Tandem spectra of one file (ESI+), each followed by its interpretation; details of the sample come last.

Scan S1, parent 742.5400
peaks = [(59.0612,129),(81.0705,84,"C6H9+"),(95.0860,93,"C7H11+"),(109.1015,68,"C8H13+"),(263.2371,81,"C18H31O+"),(265.2529,71,"C18H33O+"),(299.0616,96),(600.5069,293),(601.5186,1000,"C39H69O4+"),(602.5222,91)]
Assignment: Ion formula C41H77NO8P+; adduct and structure open. Class: Glycerophospholipids. Observed at 68.3 min.

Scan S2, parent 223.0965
peaks = [(113.9640,43),(141.9586,121),(149.0233,1000,"C8H5O3+ (loss of C4H10O)"),(150.0266,38),(155.9747,44),(156.9826,42),(159.9691,154),(177.0546,554,"C10H9O3+ (loss of C2H6O)"),(182.9024,97),(200.9723,153)]
Assignment: Diethyl phthalate, CCOC(=O)c1ccccc1C(=O)OCC; C12H14O4, [M+H]+. No standard was run. Class: Benzene and substituted derivatives. Observed at 69.5 min.
Possible structures for C12H14O4 [M+H]+ (probability): Diethyl phthalate, CCOC(=O)c1ccccc1C(=O)OCC 93% | not listed 7%

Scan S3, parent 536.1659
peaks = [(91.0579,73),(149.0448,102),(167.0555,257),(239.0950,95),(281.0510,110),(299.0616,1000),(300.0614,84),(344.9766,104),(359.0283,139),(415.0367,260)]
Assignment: Unknown. Observed at 68.5 min.

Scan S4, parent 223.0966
peaks = [(113.9640,49),(141.9586,155),(149.0233,1000,"C8H5O3+ (loss of C4H10O)"),(155.9746,55),(156.9826,57),(159.9691,148),(177.0546,568,"C10H9O3+ (loss of C2H6O)"),(177.9564,41),(182.9024,40),(200.9723,212)]
Assignment: Diethyl phthalate, CCOC(=O)c1ccccc1C(=O)OCC; C12H14O4, [M+H]+. No standard was run. Class: Benzene and substituted derivatives. Observed at 68.7 min.
Possible structures for C12H14O4 [M+H]+ (probability): Diethyl phthalate, CCOC(=O)c1ccccc1C(=O)OCC 93% | not listed 7%

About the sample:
Source: Aspergillus nidulans
Instrument: Q Exactive
Preparation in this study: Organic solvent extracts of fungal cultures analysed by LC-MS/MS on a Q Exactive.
This injection: extract: organic solvent extract; strain: FGSC A4; genotype: wild type
Title: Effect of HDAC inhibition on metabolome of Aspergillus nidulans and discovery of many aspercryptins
